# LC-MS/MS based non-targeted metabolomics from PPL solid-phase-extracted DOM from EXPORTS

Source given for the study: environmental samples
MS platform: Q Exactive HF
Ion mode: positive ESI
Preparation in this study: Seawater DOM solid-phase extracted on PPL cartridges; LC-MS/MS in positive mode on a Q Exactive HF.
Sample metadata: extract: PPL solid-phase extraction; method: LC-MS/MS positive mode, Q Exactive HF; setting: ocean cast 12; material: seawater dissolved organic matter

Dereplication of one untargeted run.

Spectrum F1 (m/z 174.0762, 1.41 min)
> [56.050,78] [C3H6N+]
> [68.050,100] [C4H6N+]
> [86.061,219] [C4H8NO+ (loss of C3H4O3)]
> [88.076,98] [C4H10NO+ (loss of C3H2O3)]
> [96.045,274] [C5H6NO+ (loss of C2H6O3)]
> [98.061,91] [C5H8NO+ (loss of C2H4O3)]
> [100.040,148] [C4H6NO2+ (loss of C3H6O2)]
> [114.055,187] [C5H8NO2+ (loss of C2H4O2)]
> [128.071,1000] [C6H10NO2+ (loss of CH2O2)]
> [132.065,548] [C5H10NO3+ (loss of C2H2O)]
> [132.081,101]
> [142.050,112] [C6H8NO3+ (loss of CH4O)]
> [156.066,166] [C7H10NO3+ (loss of H2O)]
> [174.076,64] [C7H12NO4+ precursor]
Assignment: C7H12NO4+; most likely C7H11NO4 as [M+H]+. No structure assigned.

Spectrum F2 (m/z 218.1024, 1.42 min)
> [60.045,118] [C2H6NO+]
> [75.045,148] [C3H7O2+]
> [84.045,1000] [C4H6NO+]
> [97.065,107] [C6H9O+]
> [98.060,105] [C5H8NO+]
> [111.044,83] [C6H7O2+]
> [126.055,979] [C6H8NO2+ (loss of C3H8O3)]
> [140.070,76] [C7H10NO2+ (loss of C2H6O3)]
> [140.106,111] [C8H14NO+ (loss of CH2O4)]
> [168.102,162]
> [172.112,91]
> [182.081,130]
> [194.942,75]
> [200.107,76]
Assignment: The ion is C9H16NO5+.
Candidates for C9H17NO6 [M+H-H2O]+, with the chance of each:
  0.16 COCC1OC(O)C(NC(C)=O)C(O)C1O
  0.05 COC1C(CO)OC(O)C(NC(C)=O)C1O
  0.03 COC1C(O)C(CO)OC(O)C1NC(C)=O
  0.76 not listed

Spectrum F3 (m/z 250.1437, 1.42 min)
> [86.061,36] [C4H8NO+]
> [124.076,92] [C7H10NO+]
> [126.055,31] [C6H8NO2+]
> [146.081,62] [C6H12NO3+]
> [162.091,21] [C10H12NO+ (loss of C4H8O2)]
> [176.108,29] [C11H14NO+ (loss of C3H6O2)]
> [190.088,25] [C11H12NO2+ (loss of C3H8O)]
> [190.122,45] [C12H16NO+ (loss of C2H4O2)]
> [204.103,40] [C12H14NO2+ (loss of C2H6O)]
> [206.118,32] [C12H16NO2+ (loss of C2H4O)]
> [218.120,24]
> [232.095,62]
> [232.133,53] [C14H18NO2+ (loss of H2O)]
> [250.144,1000] [C14H20NO3+ precursor]
Assignment: The ion is C14H20NO3+.

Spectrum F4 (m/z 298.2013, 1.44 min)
> [74.097,192] [C4H12N+]
> [80.050,142] [C5H6N+]
> [83.086,181] [C6H11+]
> [88.040,173] [C3H6NO2+]
> [95.086,128] [C7H11+]
> [126.055,526] [C6H8NO2+]
> [137.096,171] [C9H13O+]
> [168.102,351] [C9H14NO2+]
> [186.113,708] [C9H16NO3+]
> [234.077,117]
> [252.087,128]
> [280.082,130]
> [280.190,471]
> [298.202,1000] [C16H28NO4+ precursor]
Assignment: The ion is C16H28NO4+.

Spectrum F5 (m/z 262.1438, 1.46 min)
> [74.061,15] [C3H8NO+]
> [97.065,13] [C6H9O+]
> [98.060,17] [C5H8NO+]
> [124.076,15] [C7H10NO+]
> [125.059,15] [C7H9O2+]
> [153.055,23] [C8H9O3+]
> [216.102,36] [C13H14NO2+ (loss of C2H6O)]
> [216.139,15] [C14H18NO+ (loss of CH2O2)]
> [217.096,15]
> [218.117,22]
> [220.118,27]
> [244.095,21]
> [244.133,27] [C15H18NO2+ (loss of H2O)]
> [262.143,1000] [C15H20NO3+ precursor]
Assignment: The ion is C15H20NO3+.
Candidates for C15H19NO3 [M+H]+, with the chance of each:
  0.20 CC1=C2C3OC(=O)C(C)C3CCC2(C)C=CC1=NO
  0.04 CN1CCCc2c1ccc(C1(CC(=O)O)CC1)c2O
  0.76 not listed

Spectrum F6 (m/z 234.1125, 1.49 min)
> [83.050,38] [C5H7O+]
> [99.044,28] [C5H7O2+]
> [110.060,42] [C6H8NO+]
> [111.044,33] [C6H7O2+]
> [125.060,28] [C7H9O2+]
> [142.086,31] [C7H12NO2+ (loss of C6H4O)]
> [162.091,27] [C10H12NO+ (loss of C3H4O2)]
> [188.073,34]
> [188.107,301] [C12H14NO+ (loss of CH2O2)]
> [190.122,44] [C12H16NO+ (loss of CO2)]
> [206.117,34] [C12H16NO2+ (loss of CO)]
> [216.066,34]
> [216.101,114]
> [234.113,1000] [C13H16NO3+ precursor]
Assignment: The ion is C13H16NO3+.

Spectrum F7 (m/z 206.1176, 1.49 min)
> [116.053,32]
> [132.080,17] [C9H10N+ (loss of C3H6O2)]
> [145.088,16] [C10H11N+•]
> [150.091,16] [C9H12NO+ (loss of C3H4O)]
> [160.075,16]
> [160.112,83] [C11H14N+ (loss of CH2O2)]
> [162.091,13]
> [164.070,19] [C9H10NO2+ (loss of C3H6)]
> [178.087,37] [C10H12NO2+ (loss of C2H4)]
> [178.122,25] [C11H16NO+ (loss of CO)]
> [188.071,36]
> [188.107,103] [C12H14NO+ (loss of H2O)]
> [188.143,28]
> [206.117,1000] [C12H16NO2+ precursor]
Assignment: The ion is C12H16NO2+.

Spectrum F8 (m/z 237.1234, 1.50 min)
> [121.076,121] [C7H9N2+]
> [136.076,62] [C8H10NO+]
> [149.060,49] [C9H9O2+ (loss of C3H8N2O)]
> [175.123,67] [C11H15N2+ (loss of CH2O3)]
> [177.103,45] [C10H13N2O+ (loss of C2H4O2)]
> [191.118,63] [C11H15N2O+ (loss of CH2O2)]
> [192.102,52] [C11H14NO2+ (loss of CH3NO)]
> [201.102,65] [C12H13N2O+ (loss of 2 H2O)]
> [205.097,109] [C11H13N2O2+ (loss of CH4O)]
> [219.079,97]
> [219.113,226] [C12H15N2O2+ (loss of H2O)]
> [219.151,48]
> [220.097,105] [C12H14NO3+ (loss of NH3)]
> [237.124,1000] [C12H17N2O3+ precursor]
Assignment: The ion is C12H17N2O3+.

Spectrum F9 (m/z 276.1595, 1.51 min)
> [74.097,23] [C4H12N+]
> [84.045,20] [C4H6NO+]
> [110.061,19] [C6H8NO+]
> [126.055,26] [C6H8NO2+]
> [127.076,21] [C7H11O2+]
> [160.076,15] [C10H10NO+]
> [168.065,15] [C8H10NO3+]
> [186.112,14] [C9H16NO3+ (loss of C7H6)]
> [216.139,17] [C14H18NO+ (loss of C2H4O2)]
> [218.922,18]
> [218.947,25]
> [248.133,15]
> [258.149,47] [C16H20NO2+ (loss of H2O)]
> [276.160,1000] [C16H22NO3+ precursor]
Assignment: The ion is C16H22NO3+.

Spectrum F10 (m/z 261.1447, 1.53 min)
> [82.066,212] [C5H8N+]
> [109.076,175] [C6H9N2+]
> [110.060,858] [C6H8NO+]
> [125.071,432] [C6H9N2O+]
> [127.087,439] [C6H11N2O+]
> [128.072,205] [C6H10NO2+]
> [151.087,463] [C8H11N2O+]
> [152.071,320] [C8H10NO2+]
> [167.081,293] [C8H11N2O2+ (loss of C3H10O3)]
> [169.097,1000] [C8H13N2O2+ (loss of C3H8O3)]
> [211.108,730] [C10H15N2O3+ (loss of CH6O2)]
> [229.097,172]
> [229.120,201] [C10H17N2O4+ (loss of CH4O)]
> [243.112,264]
Assignment: C11H21N2O5+; most likely C11H20N2O5 as [M+H]+. No structure assigned. Likely class: Organooxygen compounds.

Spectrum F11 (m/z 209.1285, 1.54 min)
> [93.070,38] [C7H9+]
> [110.060,108] [C6H8NO+ (loss of C5H9NO)]
> [121.065,59] [C8H9O+ (loss of C3H8N2O)]
> [135.080,50] [C9H11O+ (loss of C2H6N2O)]
> [148.112,57] [C10H14N+ (loss of CH3NO2)]
> [149.060,49] [C9H9O2+ (loss of C2H8N2)]
> [151.087,39] [C8H11N2O+ (loss of C3H6O)]
> [163.074,67]
> [165.066,38]
> [167.082,43] [C8H11N2O2+ (loss of C3H6)]
> [176.094,83]
> [191.086,44]
> [191.118,942] [C11H15N2O+ (loss of H2O)]
> [209.128,1000] [C11H17N2O2+ precursor]
Assignment: The ion is C11H17N2O2+.

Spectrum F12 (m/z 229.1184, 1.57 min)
> [82.066,332] [C5H8N+]
> [98.061,109] [C5H8NO+]
> [109.076,290] [C6H9N2+]
> [110.060,1000] [C6H8NO+]
> [111.044,113] [C6H7O2+]
> [116.071,156] [C5H10NO2+]
> [125.071,319] [C6H9N2O+]
> [127.087,480] [C6H11N2O+]
> [128.071,283] [C6H10NO2+]
> [151.087,429] [C8H11N2O+ (loss of C2H6O3)]
> [152.070,330] [C8H10NO2+ (loss of C2H7NO2)]
> [169.097,728] [C8H13N2O2+ (loss of C2H4O2)]
> [211.108,258] [C10H15N2O3+ (loss of H2O)]
> [218.245,144]
Assignment: The ion is C10H17N2O4+.
Candidates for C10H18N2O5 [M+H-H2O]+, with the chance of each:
  0.05 CC(=O)NC1C(O)OC(C)C(O)C1NC(C)=O
  0.05 2,4-diacetamido-2,4,6-trideoxy-altrose, CC(=O)NC1C(C)OC(O)C(NC(C)=O)C1O
  0.90 not listed

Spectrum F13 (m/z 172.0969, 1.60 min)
> [57.034,74] [C3H5O+]
> [60.045,89] [C2H6NO+]
> [69.034,167] [C4H5O+]
> [85.065,183] [C5H9O+ (loss of C3H5NO2)]
> [95.050,124] [C6H7O+ (loss of C2H7NO2)]
> [96.045,1000] [C5H6NO+ (loss of C3H8O2)]
> [98.060,112] [C5H8NO+ (loss of C3H6O2)]
> [110.060,122] [C6H8NO+ (loss of C2H6O2)]
> [112.076,327] [C6H10NO+ (loss of C2H4O2)]
> [113.060,718] [C6H9O2+ (loss of C2H5NO)]
> [130.087,87] [C6H12NO2+ (loss of C2H2O)]
> [148.977,104]
> [154.086,354] [C8H12NO2+ (loss of H2O)]
> [172.097,862] [C8H14NO3+ precursor]
Assignment: The ion is C8H14NO3+.

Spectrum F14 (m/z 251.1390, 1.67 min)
> [107.086,67] [C8H11+]
> [159.081,69] [C11H11O+ (loss of C2H8N2O2)]
> [163.075,58] [C10H11O2+ (loss of C3H8N2O)]
> [177.091,54] [C11H13O2+ (loss of C2H6N2O)]
> [205.085,62]
> [205.133,52] [C12H17N2O+ (loss of CH2O2)]
> [206.082,59] [C11H12NO3+ (loss of C2H7N)]
> [206.118,64] [C12H16NO2+ (loss of CH3NO)]
> [219.115,109]
> [219.149,74]
> [223.109,49] [C11H15N2O3+ (loss of C2H4)]
> [233.094,130]
> [233.129,366] [C13H17N2O2+ (loss of H2O)]
> [251.140,1000] [C13H19N2O3+ precursor]
Assignment: The ion is C13H19N2O3+.
Candidates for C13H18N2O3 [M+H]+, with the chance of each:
  0.10 Cladosin C (major tautomer), CC(C)=C1NC(=O)C(C(=N)C=CCC(C)O)=C1O
  0.90 not listed

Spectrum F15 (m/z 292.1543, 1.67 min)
> [186.092,24] [C12H12NO+]
> [190.086,32] [C11H12NO2+]
> [202.085,25]
> [218.081,30]
> [218.118,32] [C13H16NO2+ (loss of C3H6O2)]
> [246.113,40] [C14H16NO3+ (loss of C2H6O)]
> [246.151,33]
> [247.108,32]
> [260.128,29]
> [274.073,29]
> [274.109,54]
> [274.145,56] [C16H20NO3+ (loss of H2O)]
> [275.138,24]
> [292.155,1000] [C16H22NO4+ precursor]
Assignment: The ion is C16H22NO4+.

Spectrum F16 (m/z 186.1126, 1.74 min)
> [85.065,169] [C5H9O+]
> [86.061,137] [C4H8NO+]
> [93.070,78] [C7H9+ (loss of C2H7NO3)]
> [98.060,59] [C5H8NO+ (loss of C4H8O2)]
> [109.065,47] [C7H9O+ (loss of C2H7NO2)]
> [111.081,736] [C7H11O+ (loss of C2H5NO2)]
> [113.060,109] [C6H9O2+ (loss of C3H7NO)]
> [126.055,72] [C6H8NO2+ (loss of C3H8O)]
> [126.091,93] [C7H12NO+ (loss of C2H4O2)]
> [137.060,241] [C8H9O2+ (loss of CH7NO)]
> [140.071,49] [C7H10NO2+ (loss of C2H6O)]
> [155.070,149] [C8H11O3+ (loss of CH5N)]
> [168.102,1000] [C9H14NO2+ (loss of H2O)]
> [186.113,755] [C9H16NO3+ precursor]
Assignment: The ion is C9H16NO3+.

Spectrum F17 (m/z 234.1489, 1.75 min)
> [58.066,97] [C3H8N+]
> [60.081,31] [C3H10N+]
> [87.045,65] [C4H7O2+]
> [110.060,57] [C6H8NO+]
> [125.060,26] [C7H9O2+]
> [129.070,85] [C10H9+]
> [142.086,64] [C7H12NO2+ (loss of C7H8)]
> [152.070,46] [C8H10NO2+ (loss of C6H10)]
> [157.065,36] [C11H9O+ (loss of C3H11NO)]
> [184.097,25]
> [188.107,29] [C12H14NO+ (loss of C2H6O)]
> [216.102,23]
> [219.169,31]
> [234.149,1000] [C14H20NO2+ precursor]
Assignment: The ion is C14H20NO2+.

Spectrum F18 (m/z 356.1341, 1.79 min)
> [74.097,1000] [C4H12N+]
> [206.082,119] [C11H12NO3+]
> [220.097,99] [C12H14NO3+]
> [246.078,103]
> [264.088,131] [C13H14NO5+ (loss of C3H8O3)]
> [274.073,103] [C14H12NO5+ (loss of C2H10O3)]
> [292.082,192] [C14H14NO6+ (loss of C2H8O2)]
> [292.120,114]
> [296.113,109] [C14H18NO6+ (loss of C2H4O2)]
> [310.094,148] [C14H16NO7+ (loss of C2H6O)]
> [320.078,112]
> [320.115,145] [C16H18NO6+ (loss of 2 H2O)]
> [338.082,201]
> [338.126,206]
Assignment: The ion is C16H22NO8+.

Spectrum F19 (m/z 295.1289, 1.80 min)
> [136.076,95] [C8H10NO+]
> [159.080,103] [C11H11O+]
> [161.060,87] [C10H9O2+]
> [175.076,99] [C11H11O2+]
> [203.069,108]
> [231.114,267] [C13H15N2O2+ (loss of CH2O2 + H2O)]
> [232.098,101] [C13H14NO3+ (loss of CH5NO2)]
> [249.123,159] [C13H17N2O3+ (loss of CH2O2)]
> [250.109,84] [C13H16NO4+ (loss of CH3NO)]
> [259.107,98]
> [263.139,87]
> [277.119,552] [C14H17N2O4+ (loss of H2O)]
> [277.155,98]
> [295.129,1000] [C14H19N2O5+ precursor]
Assignment: The ion is C14H19N2O5+.

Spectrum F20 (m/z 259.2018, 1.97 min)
> [55.055,52] [C4H7+]
> [74.097,24]
> [83.086,49] [C6H11+]
> [100.113,1000] [C6H14N+]
> [111.044,99] [C6H7O2+]
> [115.076,43] [C6H11O2+]
> [117.139,78] [C6H17N2+]
> [139.076,45] [C8H11O2+]
> [209.165,149] [C12H21N2O+ (loss of CH6O2)]
> [210.149,40]
> [213.090,22]
> [227.175,77] [C12H23N2O2+ (loss of CH4O)]
> [259.203,484] [C13H27N2O3+ precursor]
Assignment: C13H27N2O3+; most likely C13H26N2O3 as [M+H]+. No structure assigned. Likely class: Fatty Acyls.
Candidates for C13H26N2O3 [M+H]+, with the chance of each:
  0.45 methyl 6-(6-aminohexylamino)-6-oxohexanoate, COC(=O)CCCCC(=O)NCCCCCCN
  0.18 7-(6-aminohexylamino)-7-oxoheptanoic acid, NCCCCCCNC(=O)CCCCCC(=O)O
  0.37 not listed

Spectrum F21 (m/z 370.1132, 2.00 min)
> [57.071,84] [C4H9+]
> [74.097,1000] [C4H12N+]
> [175.076,76] [C11H11O2+]
> [220.097,93] [C12H14NO3+]
> [260.095,66]
> [278.103,100] [C14H16NO5+ (loss of C2H4O4)]
> [288.088,71] [C15H14NO5+ (loss of CH6O4)]
> [292.083,66] [C14H14NO6+ (loss of C2H6O3)]
> [306.099,178] [C15H16NO6+ (loss of CH2O2 + H2O)]
> [306.134,70]
> [324.108,85] [C15H18NO7+ (loss of CH2O2)]
> [334.091,102]
> [334.130,94]
> [352.099,237]
Assignment: C16H20NO9+; most likely C16H19NO9 as [M+H]+. No structure assigned.

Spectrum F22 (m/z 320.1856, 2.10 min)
> [74.097,83] [C4H12N+]
> [84.045,169] [C4H6NO+]
> [110.060,22] [C6H8NO+]
> [113.060,30] [C6H9O2+]
> [176.143,119] [C12H18N+]
> [202.123,27] [C13H16NO+]
> [230.154,78]
> [258.149,38] [C16H20NO2+ (loss of C2H6O2)]
> [274.111,44]
> [275.140,24]
> [302.105,31]
> [302.176,30] [C18H24NO3+ (loss of H2O)]
> [303.131,26]
> [320.186,1000] [C18H26NO4+ precursor]
Assignment: The ion is C18H26NO4+.

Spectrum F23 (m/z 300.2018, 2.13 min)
> [74.097,79]
> [89.060,1000] [C4H9O2+]
> [133.086,431] [C6H13O3+]
> [177.112,93]
> [180.102,27]
> [192.102,27]
> [218.080,25]
> [218.099,40]
> [236.093,49]
> [240.159,75]
> [254.103,36]
> [264.087,25]
> [282.096,52]
> [283.175,105] [C12H27O7+ (loss of NH3)]
Assignment: Hexaethylene glycol, OCCOCCOCCOCCOCCOCCO; C12H26O7, [M+NH4]+. No standard was run. Likely class: Organooxygen compounds.
Candidates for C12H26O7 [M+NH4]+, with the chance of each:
  0.90 Hexaethylene glycol, OCCOCCOCCOCCOCCOCCO
  0.10 not listed

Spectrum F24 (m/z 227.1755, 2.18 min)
> [55.055,49] [C4H7+]
> [83.086,62] [C6H11+]
> [100.113,1000] [C6H14N+]
> [209.165,161] [C12H21N2O+ (loss of H2O)]
> [227.176,179] [C12H23N2O2+ precursor]
Assignment: The ion is C12H23N2O2+.

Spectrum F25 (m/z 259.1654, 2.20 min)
> [69.071,77] [C5H9+]
> [96.081,116] [C6H10N+]
> [97.065,33]
> [111.044,33]
> [114.092,1000] [C6H12NO+]
> [129.091,48] [C7H13O2+]
> [131.118,30]
> [146.118,116] [C7H16NO2+]
> [185.096,40]
> [206.118,39]
> [213.090,36]
> [224.128,59] [C12H18NO3+ (loss of H2O + NH3)]
> [241.155,57] [C12H21N2O3+ (loss of H2O)]
> [242.175,192]
Assignment: C12H23N2O4+; most likely C12H22N2O4 as [M+H]+. No structure assigned. Likely class: Fatty Acyls.

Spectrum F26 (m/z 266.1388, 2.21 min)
> [148.076,34]
> [162.092,30]
> [174.091,36]
> [178.159,245] [C12H20N+ (loss of C2O4)]
> [192.102,44] [C11H14NO2+ (loss of C3H6O2)]
> [206.081,34]
> [206.117,90] [C12H16NO2+ (loss of C2H4O2)]
> [219.179,31]
> [220.097,73] [C12H14NO3+ (loss of C2H6O)]
> [220.133,64] [C13H18NO2+ (loss of CH2O2)]
> [234.113,1000] [C13H16NO3+ (loss of CH4O)]
> [248.087,54]
> [248.130,63]
> [266.139,257] [C14H20NO4+ precursor]
Assignment: The ion is C14H20NO4+.

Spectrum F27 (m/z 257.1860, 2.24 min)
> [72.045,69] [C3H6NO+]
> [95.050,60] [C6H7O+]
> [122.060,81] [C7H8NO+]
> [126.055,91] [C6H8NO2+]
> [140.071,343] [C7H10NO2+]
> [168.139,203] [C10H18NO+ (loss of C3H7NO2)]
> [178.123,160] [C11H16NO+ (loss of C2H9NO2)]
> [183.115,76]
> [196.133,1000] [C11H18NO2+ (loss of C2H7NO)]
> [211.076,62]
> [211.112,60]
> [220.049,59]
> [239.176,60] [C13H23N2O2+ (loss of H2O)]
> [257.187,801] [C13H25N2O3+ precursor]
Assignment: C13H25N2O3+; most likely C13H24N2O3 as [M+H]+. No structure assigned.

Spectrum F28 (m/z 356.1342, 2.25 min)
> [57.071,88] [C4H9+]
> [74.097,1000] [C4H12N+]
> [83.050,75] [C5H7O+]
> [89.060,112] [C4H9O2+]
> [194.104,327] [C7H16NO5+]
> [217.944,122]
> [264.087,83] [C13H14NO5+ (loss of C3H8O3)]
> [278.104,86] [C14H16NO5+ (loss of C2H6O3)]
> [292.082,122] [C14H14NO6+ (loss of C2H8O2)]
> [292.119,134] [C15H18NO5+ (loss of CH2O2 + H2O)]
> [320.115,119]
> [338.086,84]
> [338.126,181]
> [356.135,109] [C16H22NO8+ precursor]
Assignment: The ion is C16H22NO8+.

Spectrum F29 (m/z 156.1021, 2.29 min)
> [58.066,205] [C3H8N+ (loss of C5H6O2)]
> [93.070,66] [C7H9+ (loss of CH5NO2)]
> [95.086,90] [C7H11+ (loss of CH3NO2)]
> [96.045,161] [C5H6NO+ (loss of C3H8O)]
> [96.081,130] [C6H10N+ (loss of C2H4O2)]
> [97.053,119]
> [97.065,92] [C6H9O+ (loss of C2H5NO)]
> [100.076,81] [C5H10NO+ (loss of C3H4O)]
> [110.060,273] [C6H8NO+ (loss of C2H6O)]
> [110.097,201] [C7H12N+ (loss of CH2O2)]
> [111.081,129] [C7H11O+ (loss of CH3NO)]
> [126.092,425] [C7H12NO+ (loss of CH2O)]
> [138.091,856] [C8H12NO+ (loss of H2O)]
> [156.102,1000] [C8H14NO2+ precursor]
Assignment: The ion is C8H14NO2+.

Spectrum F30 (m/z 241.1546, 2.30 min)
> [58.066,941] [C3H8N+]
> [95.086,23]
> [110.097,25]
> [121.065,24]
> [124.076,29]
> [128.107,217] [C7H14NO+]
> [135.081,25]
> [155.118,180] [C8H15N2O+ (loss of C4H6O2)]
> [156.102,189] [C8H14NO2+ (loss of C4H7NO)]
> [185.096,20]
> [195.149,256] [C11H19N2O+ (loss of CH2O2)]
> [209.092,55]
> [223.144,25]
> [241.155,1000] [C12H21N2O3+ precursor]
Assignment: The ion is C12H21N2O3+.

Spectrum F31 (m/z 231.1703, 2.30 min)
> [62.061,367] [C2H8NO+]
> [107.086,121] [C8H11+]
> [129.070,188]
> [143.086,111]
> [157.101,214]
> [159.080,126]
> [170.118,212] [C9H16NO2+ (loss of C2H7NO)]
> [175.075,115]
> [185.060,132]
> [185.096,277]
> [196.133,648] [C11H18NO2+ (loss of H2O + NH3)]
> [203.070,133]
> [213.160,113] [C11H21N2O2+ (loss of H2O)]
> [214.144,1000] [C11H20NO3+ (loss of NH3)]
Assignment: C11H23N2O3+; most likely C11H22N2O3 as [M+H]+. No structure assigned.
Candidates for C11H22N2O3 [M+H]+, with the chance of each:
  0.50 N'-(2-hydroxyethyl)nonanediamide, NC(=O)CCCCCCCC(=O)NCCO
  0.50 not listed

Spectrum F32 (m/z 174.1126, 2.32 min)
> [58.066,1000] [C3H8N+]
> [71.050,205] [C4H7O+]
> [104.071,926] [C4H10NO2+ (loss of C4H6O)]
> [128.107,40] [C7H14NO+ (loss of CH2O2)]
> [132.081,26]
> [146.060,44]
> [174.112,20] [C8H16NO3+ precursor]
Assignment: C8H16NO3+; most likely C8H15NO3 as [M+H]+. No structure assigned. Likely class: Carboxylic acids and derivatives.

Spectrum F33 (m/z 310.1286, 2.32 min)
> [74.097,208] [C4H12N+]
> [164.093,79] [C6H14NO4+]
> [192.102,62] [C11H14NO2+]
> [202.086,76] [C12H12NO2+]
> [206.081,71] [C11H12NO3+]
> [218.081,76] [C12H12NO3+ (loss of C3H8O3)]
> [238.107,205]
> [246.113,82] [C14H16NO3+ (loss of CH2O2 + H2O)]
> [264.088,74] [C13H14NO5+ (loss of C2H6O)]
> [264.124,115] [C14H18NO4+ (loss of CH2O2)]
> [282.135,79] [C14H20NO5+ (loss of CO)]
> [292.082,96]
> [292.119,195] [C15H18NO5+ (loss of H2O)]
> [310.129,1000] [C15H20NO6+ precursor]
Assignment: The ion is C15H20NO6+.
